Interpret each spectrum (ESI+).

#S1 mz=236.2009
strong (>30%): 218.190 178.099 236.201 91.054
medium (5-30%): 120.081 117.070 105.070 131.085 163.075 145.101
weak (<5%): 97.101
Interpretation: Likely formula C15H25NO ([M+H]+, ion C15H26NO+). Class: Benzene and substituted derivatives. (p = 0.97). Elutes at 413 s.
Peaks: 91.054 C7H7+ | 97.101 C7H13+ | 105.070 C8H9+ | 117.070 C9H9+ | 120.081 C8H10N+ | 218.190 C15H24N+ loss of H2O | 236.201 precursor

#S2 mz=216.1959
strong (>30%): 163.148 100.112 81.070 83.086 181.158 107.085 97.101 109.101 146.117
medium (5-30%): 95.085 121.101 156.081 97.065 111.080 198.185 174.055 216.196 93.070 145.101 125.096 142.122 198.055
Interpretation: The ion is C12H26NO2+. (p = 1.00). Elutes at 410 s.
Peaks: 81.070 C6H9+ | 83.086 C6H11+ | 93.070 C7H9+ | 95.085 C7H11+ | 97.065 C6H9O+ | 97.101 C7H13+ | 107.085 C8H11+ | 109.101 C8H13+ | 111.080 C7H11O+ | 163.148 C12H19+ loss of 2 H2O + NH3 | 181.158 C12H21O+ loss of H2O + NH3 | 198.185 C12H24NO+ loss of H2O | 216.196 precursor

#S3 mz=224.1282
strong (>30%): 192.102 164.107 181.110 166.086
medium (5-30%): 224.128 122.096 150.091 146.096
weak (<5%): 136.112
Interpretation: The ion is C12H18NO3+. (p = 1.00). Elutes at 411 s.
Peaks: 122.096 C8H12N+ | 136.112 C9H14N+ loss of C3H4O3 | 146.096 C10H12N+ loss of C2H6O3 | 150.091 C9H12NO+ loss of C3H6O2 | 164.107 C10H14NO+ loss of C2H4O2 | 166.086 C9H12NO2+ loss of C3H6O | 181.110 C10H15NO2+• | 192.102 C11H14NO2+ loss of CH4O | 224.128 precursor

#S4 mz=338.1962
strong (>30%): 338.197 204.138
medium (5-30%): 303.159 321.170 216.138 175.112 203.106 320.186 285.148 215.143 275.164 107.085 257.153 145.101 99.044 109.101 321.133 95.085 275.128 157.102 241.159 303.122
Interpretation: The ion is C18H28NO5+. (p = 1.00). Elutes at 412 s.
Peaks: 95.085 C7H11+ | 99.044 C5H7O2+ | 107.085 C8H11+ | 109.101 C8H13+ | 145.101 C11H13+ | 157.102 C12H13+ | 175.112 C12H15O+ | 203.106 C13H15O2+ | 204.138 C13H18NO+ | 215.143 C15H19O+ | 216.138 C14H18NO+ | 241.159 C17H21O+ loss of CH7NO4 | 257.153 C17H21O2+ loss of CH7NO3 | 275.128 C16H19O4+ loss of C2H9NO | 275.164 C17H23O3+ loss of CH5NO2 | 285.148 C18H21O3+ loss of 2 H2O + NH3 | 303.159 C18H23O4+ loss of H2O + NH3 | 320.186 C18H26NO4+ loss of H2O | 321.170 C18H25O5+ loss of NH3 | 338.197 precursor

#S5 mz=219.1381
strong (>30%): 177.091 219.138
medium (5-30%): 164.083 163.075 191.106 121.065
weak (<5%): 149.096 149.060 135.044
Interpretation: The ion is C14H19O2+. (p = 0.99). Elutes at 412 s.
Peaks: 121.065 C8H9O+ loss of C6H10O | 135.044 C8H7O2+ loss of C6H12 | 149.060 C9H9O2+ loss of C5H10 | 149.096 C10H13O+ loss of C4H6O | 163.075 C10H11O2+ loss of C4H8 | 164.083 C10H12O2+• | 177.091 C11H13O2+ loss of C3H6 | 191.106 C12H15O2+ loss of C2H4 | 219.138 precursor
Possible structures for C14H18O2 [M+H]+ (probability): 0.06 2,2,7,7-tetramethyl-3,6-dihydrofuro[3,2-g][1]benzofuran, CC1(C)Cc2ccc3c(c2O1)OC(C)(C)C3 | 0.05 3,8-dimethyl-2,3,4,7,8,9-hexahydropyrano[2,3-g]chromene, CC1COc2cc3c(cc2C1)OCC(C)C3 | 0.04 2,2-dimethyl-7-(2-methylprop-2-enoxy)-3H-1-benzofuran, C=C(C)COc1cccc2c1OC(C)(C)C2 | 0.85 other

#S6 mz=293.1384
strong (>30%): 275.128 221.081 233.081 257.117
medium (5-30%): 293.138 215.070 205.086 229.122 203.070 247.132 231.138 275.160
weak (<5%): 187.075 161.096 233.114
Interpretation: Likely formula C16H20O5 ([M+H]+, ion C16H21O5+). (p = 0.80). Elutes at 410 s.
Peaks: 161.096 C11H13O+ | 187.075 C12H11O2+ | 203.070 C12H11O3+ loss of C4H10O2 | 205.086 C12H13O3+ loss of C4H8O2 | 215.070 C13H11O3+ loss of C3H10O2 | 221.081 C12H13O4+ loss of C4H8O | 229.122 C15H17O2+ loss of CH2O2 + H2O | 231.138 C15H19O2+ loss of CH2O3 | 233.081 C13H13O4+ loss of C3H8O | 247.132 C15H19O3+ loss of CH2O2 | 257.117 C16H17O3+ loss of 2 H2O | 275.128 C16H19O4+ loss of H2O | 293.138 precursor

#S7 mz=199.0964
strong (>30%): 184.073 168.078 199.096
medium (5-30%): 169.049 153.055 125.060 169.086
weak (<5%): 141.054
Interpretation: Ion C10H15O4+; neutral C10H14O4, RDBE 4; structure open. Elutes at 414 s.
Peaks: 125.060 C7H9O2+ loss of C3H6O2 | 141.054 C7H9O3+ loss of C3H6O | 153.055 C8H9O3+ loss of C2H6O | 168.078 C9H12O3+• | 169.049 C8H9O4+ loss of C2H6 | 169.086 C9H13O3+ loss of CH2O | 184.073 C9H12O4+• | 199.096 precursor

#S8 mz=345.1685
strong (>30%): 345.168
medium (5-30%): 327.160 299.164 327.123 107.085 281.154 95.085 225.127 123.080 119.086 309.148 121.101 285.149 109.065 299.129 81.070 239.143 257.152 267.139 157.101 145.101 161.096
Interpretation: The ion is C20H25O5+. (p = 1.00). Elutes at 413 s.
Peaks: 81.070 C6H9+ | 95.085 C7H11+ | 107.085 C8H11+ | 109.065 C7H9O+ | 119.086 C9H11+ | 145.101 C11H13+ | 157.101 C12H13+ | 161.096 C11H13O+ | 225.127 C16H17O+ | 239.143 C17H19O+ | 281.154 C19H21O2+ loss of CH2O2 + H2O | 285.149 C18H21O3+ loss of C2H4O2 | 299.164 C19H23O3+ loss of CH2O2 | 309.148 C20H21O3+ loss of 2 H2O | 327.160 C20H23O4+ loss of H2O | 345.168 precursor

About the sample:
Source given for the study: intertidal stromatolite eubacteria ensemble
Instrument: Q Exactive
Method: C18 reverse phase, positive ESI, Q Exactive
Material: pool water (dissolved organic matter)
Site: S8
Setting: stromatolite barrage pool
Study: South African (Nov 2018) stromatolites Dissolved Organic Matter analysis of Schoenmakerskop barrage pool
